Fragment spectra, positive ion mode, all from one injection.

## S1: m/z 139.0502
strong (>30%): 121.040 [C6H5N2O+ (H2O lost)]
medium (5-30%): 112.039 [C5H6NO2+ (HCN lost)] 122.043 139.050 [C6H7N2O2+ precursor]
weak (<5%): 93.070 97.065 111.044 111.080 116.972 122.060
Likely formula C6H6N2O2 ([M+H]+, ion C6H7N2O2+). tR 0.4 min.
Chance of each structure for C6H6N2O2 [M+H]+: Urocanic acid, O=C(O)C=Cc1cnc[nH]1, p=48%; 2-aminonicotinic acid, Nc1ncccc1C(=O)O, p=8%; other, p=44%

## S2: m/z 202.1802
strong (>30%): 202.180 [C11H24NO2+ precursor]
medium (5-30%): 62.060 [C2H8NO+ (C9H16O lost)] 86.060 [C4H8NO+ (C7H16O lost)] 99.044 [C5H7O2+ (C6H17N lost)] 102.091 [C5H12NO+ (C6H12O lost)] 184.133
weak (<5%): 86.096 [C5H12N+ (C6H12O2 lost)] 87.044 [C4H7O2+ (C7H17N lost)] 104.071 [C4H10NO2+ (C7H14 lost)] 125.060 167.070 184.096 185.081 189.001
Composition C11H24NO2+; not identified further. tR 0.4 min.
Chance of each structure for C11H23NO2 [M+H]+: 4-Hydroxy-1-(2-hydroxyethyl)-2,2,6,6-tetramethylpiperidine, CC1(C)CC(O)CC(C)(C)N1CCO, p=14%; other, p=86%

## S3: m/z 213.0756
strong (>30%): 125.060 [C7H9O2+ (C3H4O3 lost)] 128.951 146.961 149.060 [C9H9O2+ (CH2O2 + H2O lost)] 151.039 [C8H7O3+ (C2H6O2 lost)] 165.055 [C9H9O3+ (CH4O2 lost)] 167.070 [C9H11O3+ (CH2O2 lost)] 177.055 [C10H9O3+ (2 H2O lost)] 195.064 213.075 [C10H13O5+ precursor]
medium (5-30%): 135.044 [C8H7O2+ (C2H6O3 lost)] 153.054 [C8H9O3+ (C2H4O2 lost)] 172.977 195.101
Likely formula C10H12O5 ([M+H]+, ion C10H13O5+). tR 0.5 min.

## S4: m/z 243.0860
strong (>30%): 140.047 [C7H8O3+•] 155.070 [C8H11O3+ (C3H4O3 lost)] 181.049 [C9H9O4+ (C2H6O2 lost)] 243.085 [C11H15O6+ precursor]
medium (5-30%): 95.049 [C6H7O+ (C5H8O5 lost)] 113.060 [C6H9O2+ (C5H6O4 lost)] 123.044 [C7H7O2+ (C4H8O4 lost)] 165.055 [C9H9O3+ (C2H6O3 lost)] 179.070 [C10H11O3+ (CH2O2 + H2O lost)] 193.049 [C10H9O4+ (CH6O2 lost)] 195.065 [C10H11O4+ (CH4O2 lost)] 197.080 [C10H13O4+ (CH2O2 lost)] 207.065 [C11H11O4+ (2 H2O lost)] 225.075 [C11H13O5+ (H2O lost)]
Likely formula C11H14O6 ([M+H]+, ion C11H15O6+). Likely class: Organooxygen compounds. tR 0.7 min.
Chance of each structure for C11H14O6 [M+H]+: 2,3-dihydroxy-1-(4-hydroxy-3,5-dimethoxyphenyl)propan-1-one, COc1cc(C(=O)C(O)CO)cc(OC)c1O, p=48%; methyl 2-hydroxy-2-(4-hydroxy-3,5-dimethoxyphenyl)acetate, COC(=O)C(O)c1cc(OC)c(O)c(OC)c1, p=4%; other, p=48%

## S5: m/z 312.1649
strong (>30%): 85.028 [C4H5O2+] 91.054 [C7H7+] 127.039 [C6H7O3+ (C6H19NO5 lost)] 145.049 [C6H9O4+ (C6H17NO4 lost)] 151.039 [C8H7O3+ (C4H19NO5 lost)]
medium (5-30%): 69.070 [C5H9+] 73.029 [C3H5O2+] 87.080 [C5H11O+] 91.039 [C3H7O3+] 97.028 [C5H5O2+] 149.023 [C8H5O3+ (C4H21NO5 lost)] 163.060 [C6H11O5+ (C6H15NO3 lost)] 248.900 266.911
Likely formula C12H22O8 ([M+NH4]+, ion C12H26NO8+). tR 1.3 min.

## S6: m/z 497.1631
strong (>30%): 497.162 [C21H30NaO12+ precursor]
medium (5-30%): 317.084 [C11H18NaO9+ (C10H12O3 lost)]
weak (<5%): 85.028 [C4H5O2+] 123.044 127.039 [C6H7O3+] 140.068 155.033 167.070 181.050 203.067 [C10H12NaO3+] 229.068 [C8H14NaO6+] 318.088 365.120 [C16H22NaO8+ (C5H8O4 lost)] 441.137
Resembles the [M+Na]+ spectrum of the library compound (Cc1occc(=O)c1OC1OC(COC2OCC(O)(CO)C2O)C(O)C(O)C1O, m/z 443.1160); the precursor differs by +C4H6. Likely C21H30O12, observed as [M+Na]+. The formula is firmer than the structure. tR 2.8 min.

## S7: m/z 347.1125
strong (>30%): 123.044 [C7H7O2+] 139.039 [C7H7O3+] 151.039 [C8H7O3+ (C10H12O4 lost)] 195.065 [C10H11O4+ (C8H8O3 lost)] 347.111 [C18H19O7+ precursor]
medium (5-30%): 137.060 [C8H9O2+] 147.044 [C9H7O2+] 165.055 [C9H9O3+ (C9H10O4 lost)] 175.075 [C11H11O2+ (C7H8O5 lost)] 177.055 [C10H9O3+ (C8H10O4 lost)] 191.070 [C11H11O3+ (C7H8O4 lost)] 303.086 [C16H15O6+ (C2H4O lost)] 311.091 [C18H15O5+ (2 H2O lost)] 329.102 [C18H17O6+ (H2O lost)]
Likely formula C18H18O7 ([M+H]+, ion C18H19O7+). tR 2.9 min.

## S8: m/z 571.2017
strong (>30%): 181.049 [C9H9O4+] 219.101 [C13H15O3+]
medium (5-30%): 189.091 [C12H13O2+] 220.105
weak (<5%): 167.070 [C9H11O3+] 182.053 199.060 201.091 205.086 207.102 239.090 319.117 343.102
Likely formula C26H34O14 ([M+H]+, ion C26H35O14+). tR 3.0 min.

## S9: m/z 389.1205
strong (>30%): 192.039 [C8H9NaO4+•] 389.120 [C18H22NaO8+ precursor]
medium (5-30%): 123.044 [C7H7O2+] 193.044
weak (<5%): 99.044 121.101 151.039 [C8H7O3+] 167.070 177.016 [C7H6NaO4+] 181.049 [C9H9O4+] 219.065 303.086 [C16H15O6+ (C2H7NaO2 lost)] 314.115 370.269
Likely formula C18H22O8 ([M+Na]+, ion C18H22NaO8+). tR 3.1 min.
Chance of each structure for C18H22O8 [M+Na]+: COc1cc(C(O)C(CO)Oc2c(OC)cc(O)cc2OC)ccc1O, p=14%; COc1cc(C(O)COc2c(OC)cc(O)cc2OC)cc(OC)c1O (in silico), p=3%; other, p=83%

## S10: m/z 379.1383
strong (>30%): 181.049 [C9H9O4+ (C10H14O4 lost)] 207.065 [C11H11O4+ (C8H12O4 lost)]
medium (5-30%): 167.070 [C9H11O3+] 179.070 [C10H11O3+] 182.053 208.068 241.086 [C15H13O3+ (C4H10O5 lost)] 273.112 [C16H17O4+ (C3H6O4 lost)] 301.106 [C17H17O5+ (C2H6O3 lost)] 333.133 [C18H21O6+ (CH2O2 lost)] 361.127
weak (<5%): 121.065 193.086 [C11H13O3+ (C8H10O5 lost)] 269.080
Composition C19H23O8+; not identified further. tR 3.2 min.

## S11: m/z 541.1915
strong (>30%): 181.049 [C9H9O4+] 331.154 [C19H23O5+]
medium (5-30%): 137.060 [C8H9O2+] 151.075 [C9H11O2+] 163.075 [C10H11O2+] 189.091 [C12H13O2+] 209.080 [C11H13O4+] 219.101 [C13H15O3+] 255.101 [C16H15O3+] 287.128 [C17H19O4+] 289.107 [C16H17O5+] 307.117 [C16H19O6+] 313.143 [C19H21O4+] 332.157
Likely formula C25H32O13 ([M+H]+, ion C25H33O13+). Likely class: Tannins. This ion alone may not settle the call. tR 3.2 min.

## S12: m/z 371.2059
strong (>30%): 133.101 [C10H13+] 137.096 [C9H13O+] 167.070 [C9H11O3+] 191.143 [C13H19O+ (C6H12O6 lost)] 209.153 [C13H21O2+ (C6H10O5 lost)] 310.088 339.122
medium (5-30%): 107.085 [C8H11+] 149.132 [C11H17+] 151.112 [C10H15O+] 217.086 279.101 307.096 311.127
Composition C19H31O7+; not identified further. tR 3.4 min.

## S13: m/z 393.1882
strong (>30%): 393.186 [C19H30NaO7+ precursor]
medium (5-30%): 149.023 [C8H5O3+] 167.070 [C9H11O3+]
weak (<5%): 71.086 [C5H11+] 85.065 [C5H9O+] 95.049 [C6H7O+] 99.044 [C5H7O2+] 109.065 [C7H9O+] 125.096 137.060 [C8H9O2+] 150.027 193.086 [C11H13O3+] 375.175 375.215
Composition C19H30NaO7+; not identified further. This ion alone may not settle the call. tR 3.5 min.

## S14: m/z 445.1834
strong (>30%): 445.183 [C22H30NaO8+ precursor]
medium (5-30%): 123.044 [C7H7O2+] 163.039 [C9H7O3+] 293.138 [C16H21O5+ (C6H9NaO3 lost)] 303.086 [C16H15O6+ (C6H15NaO2 lost)]
weak (<5%): 139.039 [C7H7O3+] 147.044 [C9H7O2+] 151.039 [C8H7O3+] 165.054 [C9H9O3+] 247.132 [C15H19O3+ (C7H11NaO5 lost)] 275.128 [C16H19O4+ (C6H11NaO4 lost)] 285.075 305.138 [C17H21O5+ (C5H9NaO3 lost)] 409.165
Likely formula C22H30O8 ([M+Na]+, ion C22H30NaO8+). Likely class: Dibenzylbutane lignans. This ion alone may not settle the call. tR 3.5 min.

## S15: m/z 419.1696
strong (>30%): 161.060 [C10H9O2+] 167.070 [C9H11O3+]
medium (5-30%): 107.049 [C7H7O+] 133.065 [C9H9O+] 168.073 193.086 [C11H13O3+] 207.065 [C11H11O4+] 253.107 [C13H17O5+ (C9H10O3 lost)] 288.145 315.086 [C17H15O6+ (C5H12O2 lost)] 330.109 [C18H18O6+•] 383.147 401.159 [C22H25O7+ (H2O lost)] 402.161
Likely formula C22H26O8 ([M+H]+, ion C22H27O8+). Likely class: Furanoid lignans. tR 3.6 min.
Chance of each structure for C22H26O8 [M+H]+: 3,4-bis[(4-hydroxy-3,5-dimethoxyphenyl)methyl]oxolan-2-one, COc1cc(CC2COC(=O)C2Cc2cc(OC)c(O)c(OC)c2)cc(OC)c1O (in silico), p=11%; other, p=89%

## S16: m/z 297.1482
strong (>30%): 107.049 [C7H7O+ (C12H14O2 lost)] 133.065 [C9H9O+ (C10H12O2 lost)]
medium (5-30%): 99.080 177.091 191.106 237.091 238.094 279.137 [C19H19O2+ (H2O lost)] 297.147 [C19H21O3+ precursor]
weak (<5%): 105.033 105.070 [C8H9+ (C11H12O3 lost)] 134.068 211.075 223.075
Level 3: related to the [M+H-H2O]+ ion of Enterolactone, O=C1OCC(Cc2cccc(O)c2)C1Cc1cccc(O)c1, with +CH4 (+16.0313 Da). Ion formula C19H21O3+. The formula is firmer than the structure. tR 3.6 min.

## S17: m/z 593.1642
strong (>30%): 123.044 [C7H7O2+] 139.039 [C7H7O3+] 151.039 [C8H7O3+] 289.070 [C15H13O6+] 291.086 [C15H15O6+] 301.070 [C16H13O6+] 303.086 [C16H15O6+] 441.117 [C23H21O9+ (C8H8O3 lost)]
medium (5-30%): 163.039 [C9H7O3+] 165.054 [C9H9O3+] 193.049 [C10H9O4+] 285.076 [C16H13O5+] 304.089 442.121
Likely formula C31H28O12 ([M+H]+, ion C31H29O12+). Likely class: Flavonoids. tR 3.6 min.
Chance of each structure for C31H28O12 [M+H]+: 8,8'-Methylenebiscatechin, Oc1ccc(C2Oc3c(Cc4c(O)cc(O)c5c4OC(c4ccc(O)c(O)c4)C(O)C5)c(O)cc(O)c3CC2O)cc1O, p=10%; Oc1ccc(C2Oc3cc(O)c(Cc4c(O)cc(O)c5c4OC(c4ccc(O)c(O)c4)C(O)C5)c(O)c3CC2O)cc1O, p=9%; Oc1ccc(C2Oc3cc(O)c(Cc4c(O)cc5c(c4O)CC(O)C(c4ccc(O)c(O)c4)O5)c(O)c3CC2O)cc1O, p=8%; other, p=73%

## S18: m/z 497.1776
strong (>30%): 151.039 [C8H7O3+] 497.177 [C25H30NaO9+ precursor]
medium (5-30%): 169.049 [C8H9O4+] 185.081 [C9H13O4+] 295.081 [C14H15O7+]
weak (<5%): 81.033 85.028 107.049 125.059 152.042 153.054 [C8H9O3+] 181.049 [C9H9O4+] 275.091 313.092
Likely formula C25H30O9 ([M+Na]+, ion C25H30NaO9+). This ion alone may not settle the call. tR 3.7 min.

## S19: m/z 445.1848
strong (>30%): 123.044 [C7H7O2+] 163.039 [C9H7O3+] 165.054 [C9H9O3+] 275.128 [C16H19O4+ (C8H10O4 lost)]
medium (5-30%): 99.044 [C5H7O2+] 125.096 147.044 [C9H7O2+] 151.039 [C8H7O3+] 177.054 [C10H9O3+] 276.131 287.127 [C17H19O4+ (C7H10O4 lost)] 303.086 [C16H15O6+ (C8H14O2 lost)] 409.164 [C24H25O6+ (2 H2O lost)] 427.174 [C24H27O7+ (H2O lost)]
Composition C24H29O8+; not identified further. tR 4.1 min.

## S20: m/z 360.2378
strong (>30%): 71.049 [C4H7O+] 99.044 [C5H7O2+] 167.070 [C9H11O3+ (C9H23NO3 lost)] 181.049 [C9H9O4+ (C9H25NO2 lost)]
medium (5-30%): 95.086 [C7H11+] 107.085 [C8H11+] 109.065 [C7H9O+] 125.096 127.112 [C8H15O+] 155.107 [C9H15O2+] 209.153 [C13H21O2+ (C5H13NO4 lost)] 245.138 [C12H21O5+ (C6H13NO lost)] 279.195 [C17H27O3+ (CH7NO3 lost)] 325.201 [C18H29O5+ (H2O + NH3 lost)]
Likely formula C18H30O6 ([M+NH4]+, ion C18H34NO6+). tR 4.2 min.

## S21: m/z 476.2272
strong (>30%): 297.148 [C19H21O3+ (C6H13NO5 lost)]
medium (5-30%): 85.028 [C4H5O2+] 99.044 [C5H7O2+] 99.080 [C6H11O+] 125.096 237.091 [C16H13O2+] 279.138 [C19H19O2+ (C6H15NO6 lost)] 298.152
weak (<5%): 59.049 [C3H7O+] 81.070 [C6H9+] 107.085 [C8H11+] 109.065 211.075 [C14H11O2+] 476.229 [C25H34NO8+ precursor]
Likely formula C25H30O8 ([M+NH4]+, ion C25H34NO8+). tR 4.2 min.
Chance of each structure for C25H30O8 [M+NH4]+: O=C1CCCCc2ccc(O)c(c2)-c2cc(ccc2OC2OC(CO)C(O)C(O)C2O)CC1, p=14%; O=C1CCCCc2ccc(OC3OC(CO)C(O)C(O)C3O)c(c2)Oc2ccc(cc2)CC1, p=11%; other, p=75%

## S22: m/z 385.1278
strong (>30%): 385.127 [C21H21O7+ precursor]
medium (5-30%): 95.085 [C7H11+] 97.065 [C6H9O+] 99.044 [C5H7O2+] 107.085 [C8H11+] 123.080 [C8H11O+] 125.096 153.054 [C8H9O3+] 295.096 [C18H15O4+ (C3H6O3 lost)] 307.096 [C19H15O4+ (C2H6O3 lost)] 323.091 [C19H15O5+ (C2H6O2 lost)] 325.107 [C19H17O5+ (C2H4O2 lost)] 351.216 355.117 [C20H19O6+ (CH2O lost)]
Composition C21H21O7+; not identified further. tR 4.4 min.

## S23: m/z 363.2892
strong (>30%): 99.044 [C5H7O2+] 167.070 [C9H11O3+ (C14H28 lost)]
medium (5-30%): 81.070 [C6H9+] 93.070 [C7H9+] 95.085 [C7H11+] 107.085 [C8H11+] 109.101 [C8H13+] 119.085 [C9H11+] 133.101 [C10H13+] 135.117 [C10H15+] 141.091 [C8H13O2+] 147.117 [C11H15+] 149.132 [C11H17+] 318.109
Tentative composition C23H39O3+. tR 5.0 min.

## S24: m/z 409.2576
strong (>30%): 409.257 [C23H37O6+ precursor]
medium (5-30%): 67.054 [C5H7+] 81.070 [C6H9+] 93.070 [C7H9+] 95.085 [C7H11+] 97.101 [C7H13+] 99.044 [C5H7O2+] 105.070 [C8H9+] 107.085 [C8H11+] 119.085 [C9H11+] 123.080 [C8H11O+] 125.096 147.117 [C11H15+] 189.112 [C9H17O4+]
Tentative composition C23H37O6+. This ion alone may not settle the call. tR 5.3 min.

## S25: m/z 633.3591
strong (>30%): 633.359 [C30H53N2O12+ precursor]
medium (5-30%): 81.070 [C6H9+] 83.086 [C6H11+] 95.086 [C7H11+] 97.101 [C7H13+] 107.085 [C8H11+] 123.080 [C8H11O+] 125.096 133.101 [C10H13+] 189.112 [C9H17O4+] 213.112 [C11H17O4+] 227.127 [C12H19O4+] 249.147 419.240
Composition C30H53N2O12+; not identified further. This ion alone may not settle the call. tR 5.4 min.

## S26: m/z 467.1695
strong (>30%): 203.107 [C13H15O2+] 207.065 [C11H11O4+] 219.101 [C13H15O3+]
medium (5-30%): 95.085 [C7H11+] 107.085 [C8H11+] 125.096 143.086 [C11H11+] 171.080 [C12H11O+] 175.075 [C11H11O2+] 188.083 189.091 [C12H13O2+] 201.091 [C13H13O2+] 204.110 247.060 [C13H11O5+]
Formula only (level 4): ion C26H27O8+; adduct uncertain. tR 5.8 min.

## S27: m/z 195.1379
strong (>30%): 81.070 [C6H9+ (C6H10O2 lost)] 85.065 [C5H9O+ (C7H10O lost)] 89.060 93.070 [C7H9+ (C5H10O2 lost)] 101.060 [C5H9O2+ (C7H10 lost)] 107.085 [C8H11+ (C4H8O2 lost)] 113.964 131.974 135.117 [C10H15+ (C2H4O2 lost)] 138.066 159.117 [C12H15+ (2 H2O lost)] 163.039 167.070 195.138 [C12H19O2+ precursor]
Composition C12H19O2+; not identified further. tR 5.9 min.

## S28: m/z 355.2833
strong (>30%): 67.054 [C5H7+] 81.070 [C6H9+] 83.085 [C6H11+] 93.070 [C7H9+] 95.085 [C7H11+] 105.033 [C7H5O+] 107.085 [C8H11+] 109.101 [C8H13+] 121.101 149.060 [C9H9O2+] 245.226 [C18H29+ (C3H10O4 lost)] 263.237 [C18H31O+ (C3H8O3 lost)] 308.900 334.096
Composition C21H39O4+; not identified further. tR 6.1 min.

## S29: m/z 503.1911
strong (>30%): 149.060 [C9H9O2+]
medium (5-30%): 99.044 [C5H7O2+] 105.033 [C7H5O+] 193.086 [C11H13O3+]
weak (<5%): 107.085 150.063 337.128 485.327
Tentative composition C26H31O10+. tR 6.2 min.

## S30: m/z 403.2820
strong (>30%): 403.283 [C23H40NaO4+ precursor]
medium (5-30%): 81.070 [C6H9+] 83.085 [C6H11+] 93.070 [C7H9+] 95.085 [C7H11+] 107.085 [C8H11+] 109.101 [C8H13+] 121.101 125.096 147.117 [C11H15+] 385.271 [C23H38NaO3+ (H2O lost)]
weak (<5%): 67.054 [C5H7+] 123.117 [C9H15+] 135.117 [C10H15+]
Likely formula C23H40O4 ([M+Na]+, ion C23H40NaO4+). tR 6.3 min.

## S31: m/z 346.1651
strong (>30%): 149.060 [C9H9O2+ (C10H15NO3 lost)] 163.075 [C10H11O2+ (C9H13NO3 lost)]
medium (5-30%): 69.070 [C5H9+] 81.070 [C6H9+] 83.086 [C6H11+] 93.070 [C7H9+] 95.086 [C7H11+] 97.101 [C7H13+] 107.085 [C8H11+] 109.101 [C8H13+] 119.049 [C8H7O+] 121.101 133.101 [C10H13+] 147.117 [C11H15+ (C8H9NO5 lost)]
Likely formula C19H20O5 ([M+NH4]+, ion C19H24NO5+). tR 6.3 min.
Chance of each structure for C19H20O5 [M+NH4]+: 2-(2-benzoyloxyethoxy)ethyl 4-methylbenzoate, Cc1ccc(C(=O)OCCOCCOC(=O)c2ccccc2)cc1, p=39%; Cc1cccc(C(=O)OCCOCCOC(=O)c2ccccc2)c1 (in silico), p=4%; other, p=57%

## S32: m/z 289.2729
strong (>30%): 57.070 [C4H9+] 71.086 [C5H11+] 85.101 [C6H13+] 107.070 [C4H11O3+ (C13H26 lost)]
medium (5-30%): 89.060 99.117 [C7H15+ (C10H22O3 lost)]
weak (<5%): 72.089 86.104 95.085 109.101 113.060 133.101 166.097
Likely formula C17H36O3 ([M+H]+, ion C17H37O3+). tR 7.3 min.
Chance of each structure for C17H36O3 [M+H]+: 2-(2-tridecoxyethoxy)ethanol, CCCCCCCCCCCCCOCCOCCO, p=27%; other, p=73%

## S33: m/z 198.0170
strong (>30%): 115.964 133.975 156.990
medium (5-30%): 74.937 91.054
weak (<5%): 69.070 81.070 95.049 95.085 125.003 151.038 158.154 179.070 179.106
Unassigned. tR 7.3 min.

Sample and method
Source given for the study: built environment
Acquired on: Q Exactive
Study design: Surfaces in office, research and teaching buildings were swabbed to profile the chemical makeup of the built environment. The design compares building types and surface materials, with blanks, pooled QC and standards as controls.
Method: C18 positive ESI Q Exactive Plus
Extract: 50% ethanol
Data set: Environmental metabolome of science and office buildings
